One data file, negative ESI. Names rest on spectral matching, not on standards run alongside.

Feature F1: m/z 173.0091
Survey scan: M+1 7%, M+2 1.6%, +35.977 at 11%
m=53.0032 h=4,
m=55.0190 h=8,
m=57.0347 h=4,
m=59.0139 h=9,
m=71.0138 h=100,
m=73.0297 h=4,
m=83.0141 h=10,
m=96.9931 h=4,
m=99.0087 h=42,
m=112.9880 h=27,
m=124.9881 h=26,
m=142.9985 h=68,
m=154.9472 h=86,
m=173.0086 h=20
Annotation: Neutral formula C6H6O6 ([M-H]-); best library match Dehydroascorbic acid, SMILES O=C1OC(C(O)CO)C(=O)C1=O. Class: Lactones. Observed at 1.7 min. Collision energy 40.
Peaks: 173.0086 C6H5O6- (precursor); 142.9985 C5H3O5- (CH2O lost); 112.9880 C4HO4- (C2H4O2 lost); 99.0087 C4H3O3- (C2H2O3 lost); 96.9931 C4HO3- (C2H4O3 lost); 83.0141 C4H3O2- (C2H2O4 lost); 73.0297 C3H5O2- (C3O4 lost); 71.0138 C3H3O2-; 59.0139 C2H3O2- acetate or sugar cross-ring ion; 57.0347 C3H5O-; 55.0190 C3H3O-; 53.0032 C3HO-

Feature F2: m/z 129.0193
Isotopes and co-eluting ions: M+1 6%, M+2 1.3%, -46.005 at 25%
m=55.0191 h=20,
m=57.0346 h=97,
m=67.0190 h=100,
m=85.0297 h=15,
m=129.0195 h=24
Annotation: Composition C5H5O4-; not identified further. Observed at 1.7 min. Collision energy 50.
Peaks: 129.0195 C5H5O4- (precursor); 85.0297 C4H5O2- (CO2 lost); 67.0190 C4H3O- (CH2O3 lost); 57.0346 C3H5O- (C2O3 lost); 55.0191 C3H3O- (C2H2O3 lost)

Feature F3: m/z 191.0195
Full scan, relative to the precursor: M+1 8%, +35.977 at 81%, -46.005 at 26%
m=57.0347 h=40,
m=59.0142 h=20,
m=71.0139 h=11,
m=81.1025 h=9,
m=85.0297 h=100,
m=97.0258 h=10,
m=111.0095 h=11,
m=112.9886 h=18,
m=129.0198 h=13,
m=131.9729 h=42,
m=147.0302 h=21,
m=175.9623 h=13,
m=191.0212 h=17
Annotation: Composition C6H7O7-; not identified further. Observed at 2.0 min. Collision energy 30.
Peaks: 191.0212 C6H7O7- (precursor); 147.0302 C5H7O5- (CO2 lost); 129.0198 C5H5O4- (CH2O3 lost); 112.9886 C4HO4- (C2H6O3 lost); 111.0095 C5H3O3- (CH4O4 lost); 85.0297 C4H5O2-; 71.0139 C3H3O2-; 59.0142 C2H3O2-; 57.0347 C3H5O-

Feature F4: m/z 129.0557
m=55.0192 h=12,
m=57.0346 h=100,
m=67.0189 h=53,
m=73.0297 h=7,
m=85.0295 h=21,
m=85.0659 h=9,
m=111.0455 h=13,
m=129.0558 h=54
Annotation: Composition C6H9O3-; not identified further. Observed at 1.7 min. Collision energy 30.
Peaks: 129.0558 C6H9O3- (precursor); 111.0455 C6H7O2- (H2O lost); 85.0659 C5H9O- (CO2 lost); 85.0295 C4H5O2- (C2H4O lost); 73.0297 C3H5O2- (C3H4O lost); 67.0189 C4H3O- (C2H6O2 lost); 57.0346 C3H5O- (C3H4O2 lost); 55.0192 C3H3O- (C3H6O2 lost)

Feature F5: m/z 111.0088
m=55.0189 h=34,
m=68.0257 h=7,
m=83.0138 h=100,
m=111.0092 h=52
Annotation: Likely formula C5H4O3 ([M-H]-, ion C5H3O3-). Observed at 1.9 min. Collision energy 30.
Peaks: 111.0092 C5H3O3- (precursor); 83.0138 C4H3O2- (CO lost); 55.0189 C3H3O- (C2O2 lost)
Possible structures for C5H4O3 [M-H]- (probability): 3-hydroxy-2H-pyran-2-one, O=c1occcc1O: 0.13; 2-hydroxyfuran-3-carbaldehyde, O=Cc1ccoc1O: 0.06; 5-hydroxyfuran-2-carbaldehyde, O=Cc1ccc(O)o1: 0.06; 3-hydroxyfuran-2-carbaldehyde, O=Cc1occc1O: 0.04; 5-hydroxycyclopent-3-ene-1,2-dione, O=C1C=CC(O)C1=O (in silico): 0.04; not listed: 0.67

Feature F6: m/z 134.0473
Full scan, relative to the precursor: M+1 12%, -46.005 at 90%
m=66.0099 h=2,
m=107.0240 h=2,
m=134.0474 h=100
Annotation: Composition C5H4N5-; not identified further. Observed at 1.9 min. Collision energy 10.

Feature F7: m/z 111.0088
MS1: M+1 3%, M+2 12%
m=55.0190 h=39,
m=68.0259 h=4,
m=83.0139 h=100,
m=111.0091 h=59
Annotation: Likely formula C5H4O3 ([M-H]-, ion C5H3O3-). Observed at 1.8 min. Collision energy 30.
Peaks: 111.0091 C5H3O3- (precursor); 83.0139 C4H3O2- (CO lost); 55.0190 C3H3O- (C2O2 lost)
Possible structures for C5H4O3 [M-H]- (probability): 3-hydroxy-2H-pyran-2-one, O=c1occcc1O: 0.13; 2-hydroxyfuran-3-carbaldehyde, O=Cc1ccoc1O: 0.06; 5-hydroxyfuran-2-carbaldehyde, O=Cc1ccc(O)o1: 0.06; 3-hydroxyfuran-2-carbaldehyde, O=Cc1occc1O: 0.04; 5-hydroxycyclopent-3-ene-1,2-dione, O=C1C=CC(O)C1=O (in silico): 0.04; not listed: 0.67

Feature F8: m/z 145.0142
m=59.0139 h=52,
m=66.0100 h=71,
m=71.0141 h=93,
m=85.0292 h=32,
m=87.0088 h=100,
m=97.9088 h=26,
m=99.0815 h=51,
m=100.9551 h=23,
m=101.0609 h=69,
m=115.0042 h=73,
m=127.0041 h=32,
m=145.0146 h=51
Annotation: Composition C5H5O5-; not identified further. Observed at 1.9 min. Collision energy 40.
Peaks: 145.0146 C5H5O5- (precursor); 127.0041 C5H3O4- (H2O lost); 115.0042 C4H3O4- (CH2O lost); 87.0088 C3H3O3- (C2H2O2 lost); 71.0141 C3H3O2- (C2H2O3 lost); 59.0139 C2H3O2- (C3H2O3 lost)

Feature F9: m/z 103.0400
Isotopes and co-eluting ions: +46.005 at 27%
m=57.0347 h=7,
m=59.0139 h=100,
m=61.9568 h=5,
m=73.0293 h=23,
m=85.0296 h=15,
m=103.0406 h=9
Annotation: Composition C4H7O3-; not identified further. Observed at 1.9 min. Collision energy 40.
Peaks: 103.0406 C4H7O3- (precursor); 85.0296 C4H5O2- (H2O lost); 73.0293 C3H5O2- (CH2O lost); 59.0139 C2H3O2- (C2H4O lost); 57.0347 C3H5O- (CH2O2 lost)

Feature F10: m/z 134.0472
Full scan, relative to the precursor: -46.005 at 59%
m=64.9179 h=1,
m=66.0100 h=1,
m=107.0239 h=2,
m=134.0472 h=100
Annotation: Composition C5H4N5-; not identified further. Observed at 1.7 min. Collision energy 10.

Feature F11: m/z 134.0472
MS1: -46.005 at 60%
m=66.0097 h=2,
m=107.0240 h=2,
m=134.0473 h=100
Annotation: Composition C5H4N5-; not identified further. Observed at 1.8 min. Collision energy 10.

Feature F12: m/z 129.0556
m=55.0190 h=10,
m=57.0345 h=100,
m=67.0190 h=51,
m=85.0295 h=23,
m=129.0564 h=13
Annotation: Composition C6H9O3-; not identified further. Observed at 1.8 min. Collision energy 30.
Peaks: 129.0564 C6H9O3- (precursor); 85.0295 C4H5O2- (C2H4O lost); 67.0190 C4H3O- (C2H6O2 lost); 57.0345 C3H5O- (C3H4O2 lost); 55.0190 C3H3O- (C3H6O2 lost)

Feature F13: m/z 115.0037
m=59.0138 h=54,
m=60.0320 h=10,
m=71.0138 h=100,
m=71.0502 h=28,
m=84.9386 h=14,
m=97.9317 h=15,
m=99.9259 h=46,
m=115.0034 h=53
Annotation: Likely formula C4H4O4 ([M-H]-, ion C4H3O4-). Observed at 1.8 min. Collision energy 10.
Peaks: 115.0034 C4H3O4- (precursor); 71.0138 C3H3O2- (CO2 lost); 59.0138 C2H3O2- (C2O2 lost)
Possible structures for C4H4O4 [M-H]- (probability): Fumaric acid, O=C(O)C=CC(=O)O: 0.17; 4-hydroxy-5-methyl-1,3-dioxol-2-one, Cc1oc(=O)oc1O: 0.05; 3-hydroxy-4-oxobut-2-enoic acid, O=CC(O)=CC(=O)O: 0.04; not listed: 0.74

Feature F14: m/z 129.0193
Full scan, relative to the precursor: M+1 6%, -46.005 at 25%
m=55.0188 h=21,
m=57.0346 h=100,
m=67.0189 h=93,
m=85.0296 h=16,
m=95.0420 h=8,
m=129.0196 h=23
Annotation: Composition C5H5O4-; not identified further. Observed at 1.8 min. Collision energy 50.
Peaks: 129.0196 C5H5O4- (precursor); 85.0296 C4H5O2- (CO2 lost); 67.0189 C4H3O- (CH2O3 lost); 57.0346 C3H5O- (C2O3 lost); 55.0188 C3H3O- (C2H2O3 lost)

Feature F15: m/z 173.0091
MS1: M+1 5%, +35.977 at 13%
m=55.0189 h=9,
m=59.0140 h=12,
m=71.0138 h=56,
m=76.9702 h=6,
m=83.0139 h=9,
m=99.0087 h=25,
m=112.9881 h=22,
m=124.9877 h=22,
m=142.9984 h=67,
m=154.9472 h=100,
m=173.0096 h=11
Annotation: Putatively Dehydroascorbic acid (C6H6O6, [M-H]-): O=C1OC(C(O)CO)C(=O)C1=O. Compound class: Organoheterocyclic compounds > Lactones. Observed at 1.8 min. Collision energy 40.
Peaks: 173.0096 C6H5O6- (precursor); 142.9984 C5H3O5- (CH2O lost); 112.9881 C4HO4- (C2H4O2 lost); 99.0087 C4H3O3- (C2H2O3 lost); 83.0139 C4H3O2- (C2H2O4 lost); 71.0138 C3H3O2-; 59.0140 C2H3O2- acetate or sugar cross-ring ion; 55.0189 C3H3O-

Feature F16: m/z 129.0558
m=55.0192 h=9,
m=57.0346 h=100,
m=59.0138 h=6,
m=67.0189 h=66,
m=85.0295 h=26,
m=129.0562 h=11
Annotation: Composition C6H9O3-; not identified further. Observed at 1.9 min. Collision energy 30.
Peaks: 129.0562 C6H9O3- (precursor); 85.0295 C4H5O2- (C2H4O lost); 67.0189 C4H3O- (C2H6O2 lost); 59.0138 C2H3O2- (C4H6O lost); 57.0346 C3H5O- (C3H4O2 lost); 55.0192 C3H3O- (C3H6O2 lost)

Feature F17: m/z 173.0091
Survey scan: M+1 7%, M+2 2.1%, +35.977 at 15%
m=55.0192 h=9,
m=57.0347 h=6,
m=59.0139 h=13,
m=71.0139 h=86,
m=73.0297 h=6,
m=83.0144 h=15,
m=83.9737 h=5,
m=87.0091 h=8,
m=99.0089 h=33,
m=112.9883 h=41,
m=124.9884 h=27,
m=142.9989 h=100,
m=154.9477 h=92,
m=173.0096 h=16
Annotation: Putatively Dehydroascorbic acid (C6H6O6, [M-H]-): O=C1OC(C(O)CO)C(=O)C1=O. Belongs to Organoheterocyclic compounds > Lactones. Observed at 1.9 min. Collision energy 40.
Peaks: 173.0096 C6H5O6- (precursor); 142.9989 C5H3O5- (CH2O lost); 112.9883 C4HO4- (C2H4O2 lost); 99.0089 C4H3O3- (C2H2O3 lost); 87.0091 C3H3O3- (C3H2O3 lost); 83.0144 C4H3O2- (C2H2O4 lost); 73.0297 C3H5O2- (C3O4 lost); 71.0139 C3H3O2-; 59.0139 C2H3O2- acetate or sugar cross-ring ion; 57.0347 C3H5O-; 55.0192 C3H3O-

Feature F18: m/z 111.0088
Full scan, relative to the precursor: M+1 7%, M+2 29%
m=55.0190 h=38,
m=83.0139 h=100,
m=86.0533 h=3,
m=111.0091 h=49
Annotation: Likely formula C5H4O3 ([M-H]-, ion C5H3O3-). Observed at 2.0 min. Collision energy 30.
Peaks: 111.0091 C5H3O3- (precursor); 83.0139 C4H3O2- (CO lost); 55.0190 C3H3O- (C2O2 lost)
Possible structures for C5H4O3 [M-H]- (probability): 3-hydroxy-2H-pyran-2-one, O=c1occcc1O: 0.13; 2-hydroxyfuran-3-carbaldehyde, O=Cc1ccoc1O: 0.06; 5-hydroxyfuran-2-carbaldehyde, O=Cc1ccc(O)o1: 0.06; 3-hydroxyfuran-2-carbaldehyde, O=Cc1occc1O: 0.04; 5-hydroxycyclopent-3-ene-1,2-dione, O=C1C=CC(O)C1=O (in silico): 0.04; not listed: 0.67

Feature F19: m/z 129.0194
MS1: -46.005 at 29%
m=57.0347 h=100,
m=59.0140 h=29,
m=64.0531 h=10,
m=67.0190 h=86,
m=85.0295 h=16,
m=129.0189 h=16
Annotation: Composition C5H5O4-; not identified further. Observed at 1.9 min. Collision energy 50.
Peaks: 129.0189 C5H5O4- (precursor); 85.0295 C4H5O2- (CO2 lost); 67.0190 C4H3O- (CH2O3 lost); 59.0140 C2H3O2- (C3H2O2 lost); 57.0347 C3H5O- (C2O3 lost)

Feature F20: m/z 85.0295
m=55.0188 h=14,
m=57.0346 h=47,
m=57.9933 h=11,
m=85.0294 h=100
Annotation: Likely formula C4H6O2 ([M-H]-, ion C4H5O2-). Observed at 1.9 min. Collision energy 10.
Peaks: 85.0294 C4H5O2- (precursor); 57.0346 C3H5O- (CO lost); 55.0188 C3H3O- (CH2O lost)
Possible structures for C4H6O2 [M-H]- (probability): Methacrylic acid, C=C(C)C(=O)O: 0.33; Crotonic acid, CC=CC(=O)O: 0.14; not listed: 0.53

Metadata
Mass spectrometer: Thermo Orbitrap Exploris 120
Sample: run type: pooled QC; material: Colon; chromatography: HILIC; Premier ZHILIC column (2.1 × 100 mm, 1.7 μm)
Title: In Vivo Metabolic Flux Analysis of Glycolysis and the Pentose Phosphate Pathway Using U-¹³C-Glucose Stable Isotope Tracing
